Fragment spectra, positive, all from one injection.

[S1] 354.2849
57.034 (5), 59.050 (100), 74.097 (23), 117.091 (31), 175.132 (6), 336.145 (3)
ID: Composition C17H40NO6+; not identified further. Confidence 0.91. Observed at 4.6 min.
Annotated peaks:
  117.091 C6H13O2+
  59.050 C3H7O+
  57.034 C3H5O+

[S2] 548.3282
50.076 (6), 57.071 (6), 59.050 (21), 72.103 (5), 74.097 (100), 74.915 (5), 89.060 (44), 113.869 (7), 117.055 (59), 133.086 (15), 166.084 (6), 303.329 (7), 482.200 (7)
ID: Composition C23H50NO13+; not identified further. Confidence 0.98. Observed at 4.2 min.
Annotated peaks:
  133.086 C6H13O3+
  117.055 C5H9O3+
  89.060 C4H9O2+
  59.050 C3H7O+
  57.071 C4H9+

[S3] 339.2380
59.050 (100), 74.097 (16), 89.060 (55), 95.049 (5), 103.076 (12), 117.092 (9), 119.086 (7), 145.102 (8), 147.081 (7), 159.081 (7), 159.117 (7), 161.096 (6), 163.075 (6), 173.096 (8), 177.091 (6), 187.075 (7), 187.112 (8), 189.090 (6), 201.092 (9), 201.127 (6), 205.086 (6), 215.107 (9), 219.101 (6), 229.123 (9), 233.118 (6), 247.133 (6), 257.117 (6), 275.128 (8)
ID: C16H35O7+; most likely C16H34O7 as [M+H]+. No structure assigned. Confidence 0.93. Observed at 4.3 min.
Annotated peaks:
  177.091 C11H13O2+
  173.096 C12H13O+
  163.075 C10H11O2+
  161.096 C11H13O+
  159.117 C12H15+
  159.081 C11H11O+
  147.081 C10H11O+
  145.102 C11H13+
  119.086 C9H11+
  117.092 C6H13O2+
  103.076 C5H11O2+
  95.049 C6H7O+
  89.060 C4H9O2+
  59.050 C3H7O+

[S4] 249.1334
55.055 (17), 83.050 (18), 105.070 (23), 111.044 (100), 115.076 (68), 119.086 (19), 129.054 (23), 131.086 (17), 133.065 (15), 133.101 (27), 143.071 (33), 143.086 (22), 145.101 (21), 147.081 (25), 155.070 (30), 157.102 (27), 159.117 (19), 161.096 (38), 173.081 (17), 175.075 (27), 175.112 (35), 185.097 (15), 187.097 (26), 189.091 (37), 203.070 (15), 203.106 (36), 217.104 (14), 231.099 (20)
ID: C11H21O6+; most likely C11H20O6 as [M+H]+. No structure assigned. Confidence 1.00. Observed at 4.0 min.
Annotated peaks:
  187.097 C9H15O4+ (loss of C2H6O2)
  173.081 C8H13O4+ (loss of C3H8O2)
  155.070 C8H11O3+ (loss of C3H10O3)
  147.081 C10H11O+
  143.071 C7H11O3+
  133.101 C10H13+
  133.065 C9H9O+
  131.086 C10H11+
  129.054 C6H9O3+
  119.086 C9H11+
  115.076 C6H11O2+
  111.044 C6H7O2+
  105.070 C8H9+
  83.050 C5H7O+
  55.055 C4H7+

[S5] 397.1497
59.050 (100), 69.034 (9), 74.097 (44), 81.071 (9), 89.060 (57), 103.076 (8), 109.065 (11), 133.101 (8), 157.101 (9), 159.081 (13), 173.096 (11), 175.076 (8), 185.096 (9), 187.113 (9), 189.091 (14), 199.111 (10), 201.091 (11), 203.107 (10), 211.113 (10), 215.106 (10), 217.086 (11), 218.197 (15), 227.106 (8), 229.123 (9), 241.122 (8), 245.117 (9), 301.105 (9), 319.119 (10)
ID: C19H25O9+; most likely C19H24O9 as [M+H]+. No structure assigned. Confidence 0.96. Observed at 5.1 min.
Annotated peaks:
  319.119 C17H19O6+ (loss of C2H6O3)
  245.117 C15H17O3+
  241.122 C16H17O2+
  229.123 C15H17O2+
  217.086 C13H13O3+
  211.113 C15H15O+
  203.107 C13H15O2+
  201.091 C13H13O2+
  189.091 C12H13O2+
  187.113 C13H15O+
  185.096 C13H13O+
  175.076 C11H11O2+
  173.096 C12H13O+
  159.081 C11H11O+
  157.101 C12H13+
  133.101 C10H13+
  109.065 C7H9O+
  103.076 C5H11O2+
  89.060 C4H9O2+
  81.071 C6H9+
  69.034 C4H5O+
  59.050 C3H7O+

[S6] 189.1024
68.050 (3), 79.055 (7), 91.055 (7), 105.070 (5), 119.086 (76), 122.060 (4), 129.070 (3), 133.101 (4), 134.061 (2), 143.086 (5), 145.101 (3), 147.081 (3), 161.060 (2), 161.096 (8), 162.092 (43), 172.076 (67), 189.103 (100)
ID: Composition C11H13N2O+; not identified further. Confidence 0.95. Observed at 4.3 min.
Annotated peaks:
  189.103 C11H13N2O+ precursor
  172.076 C11H10NO+ (loss of NH3)
  162.092 C10H12NO+ (loss of HCN)
  133.101 C10H13+ (loss of CN2O)
  122.060 C7H8NO+ (loss of C4H5N)
  119.086 C9H11+ (loss of C2H2N2O)
  105.070 C8H9+ (loss of C3H4N2O)
  91.055 C7H7+ (loss of C4H6N2O)
  79.055 C6H7+
  68.050 C4H6N+

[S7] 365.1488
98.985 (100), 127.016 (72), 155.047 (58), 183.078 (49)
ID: Composition C12H31O8P2+; not identified further. Confidence 1.00. Observed at 4.5 min.
Candidates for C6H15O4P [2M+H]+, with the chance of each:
  Triethyl phosphate, CCOP(=O)(OCC)OCC: 30%
  none of these: 70%
Annotated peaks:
  183.078 C6H16O4P+
  155.047 C4H12O4P+
  127.016 C2H8O4P+
  98.985 H4O4P+

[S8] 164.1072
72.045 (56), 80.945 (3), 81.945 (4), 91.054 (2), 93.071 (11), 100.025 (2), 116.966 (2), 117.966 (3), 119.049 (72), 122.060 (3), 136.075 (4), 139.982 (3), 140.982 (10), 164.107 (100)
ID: C10H14NO+; most likely C10H13NO as [M+H]+. No structure assigned. Confidence 0.98. Observed at 5.1 min.
Candidates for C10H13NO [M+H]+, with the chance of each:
  N,N,4-trimethylbenzamide, Cc1ccc(C(=O)N(C)C)cc1: 9%
  n,n,3-trimethylbenzamide, Cc1cccc(C(=O)N(C)C)c1: 8%
  N,N-dimethylcyclohepta-2,4,6-triene-1-carboxamide, CN(C)C(=O)C1C=CC=CC=C1: 4%
  none of these: 79%
Annotated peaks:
  164.107 C10H14NO+ precursor
  136.075 C8H10NO+ (loss of C2H4)
  119.049 C8H7O+ (loss of C2H7N)
  93.071 C7H9+ (loss of C3H5NO)
  72.045 C3H6NO+ (loss of C7H8)

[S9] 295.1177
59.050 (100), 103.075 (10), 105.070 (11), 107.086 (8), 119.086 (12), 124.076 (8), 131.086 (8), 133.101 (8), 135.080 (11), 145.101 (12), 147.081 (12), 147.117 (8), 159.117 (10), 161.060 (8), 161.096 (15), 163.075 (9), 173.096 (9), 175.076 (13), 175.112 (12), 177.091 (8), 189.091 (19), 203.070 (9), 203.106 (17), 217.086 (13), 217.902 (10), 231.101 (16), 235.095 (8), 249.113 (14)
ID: C15H19O6+; most likely C15H18O6 as [M+H]+. No structure assigned. Confidence 0.92. Observed at 4.1 min.
Candidates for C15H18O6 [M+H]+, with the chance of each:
  Merrilactone A, CC12OC3C4(C)C(=O)OCC4(C)C4(CC1O)OC(=O)CC324: 10%
  none of these: 90%
Annotated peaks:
  249.113 C14H17O4+ (loss of CH2O2)
  203.070 C12H11O3+ (loss of C3H8O3)
  189.091 C12H13O2+
  175.112 C12H15O+
  175.076 C11H11O2+
  173.096 C12H13O+
  163.075 C10H11O2+
  161.096 C11H13O+
  161.060 C10H9O2+
  159.117 C12H15+
  147.117 C11H15+
  147.081 C10H11O+
  145.101 C11H13+
  135.080 C9H11O+
  133.101 C10H13+
  131.086 C10H11+
  119.086 C9H11+
  107.086 C8H11+
  105.070 C8H9+
  103.075 C5H11O2+
  59.050 C3H7O+

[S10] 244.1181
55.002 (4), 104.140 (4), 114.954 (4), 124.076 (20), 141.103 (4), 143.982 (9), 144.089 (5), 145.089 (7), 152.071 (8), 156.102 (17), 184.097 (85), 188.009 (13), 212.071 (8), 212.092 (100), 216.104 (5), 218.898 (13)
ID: C11H18NO5+; most likely C11H17NO5 as [M+H]+. No structure assigned. Likely class: Carboxylic acids and derivatives. Confidence 0.94. Observed at 4.0 min.
Annotated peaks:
  212.092 C10H14NO4+ (loss of CH4O)
  184.097 C9H14NO3+ (loss of C2H4O2)
  156.102 C8H14NO2+ (loss of C3H4O3)
  152.071 C8H10NO2+ (loss of C3H8O3)
  124.076 C7H10NO+

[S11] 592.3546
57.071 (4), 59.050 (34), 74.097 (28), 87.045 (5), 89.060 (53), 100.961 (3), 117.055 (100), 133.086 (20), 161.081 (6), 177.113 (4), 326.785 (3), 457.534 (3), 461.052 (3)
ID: Composition C25H54NO14+; not identified further. Confidence 1.00. Observed at 4.4 min.
Annotated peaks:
  161.081 C7H13O4+
  133.086 C6H13O3+
  117.055 C5H9O3+
  89.060 C4H9O2+
  87.045 C4H7O2+
  59.050 C3H7O+
  57.071 C4H9+

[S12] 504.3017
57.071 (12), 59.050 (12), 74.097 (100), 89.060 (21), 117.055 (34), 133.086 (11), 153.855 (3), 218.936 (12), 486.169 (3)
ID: Composition C21H46NO12+; not identified further. Likely class: Carboxylic acids and derivatives. Confidence 0.98. Observed at 4.1 min.
Annotated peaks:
  133.086 C6H13O3+
  117.055 C5H9O3+
  89.060 C4H9O2+
  59.050 C3H7O+
  57.071 C4H9+

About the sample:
Source given for the study: environmental samples
Acquired on: Q Exactive HF
Preparation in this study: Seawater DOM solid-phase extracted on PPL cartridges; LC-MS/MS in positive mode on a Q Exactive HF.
Material: seawater dissolved organic matter
Extract: PPL solid-phase extraction
Method: LC-MS/MS positive mode, Q Exactive HF
Setting: ocean cast 43
Dataset: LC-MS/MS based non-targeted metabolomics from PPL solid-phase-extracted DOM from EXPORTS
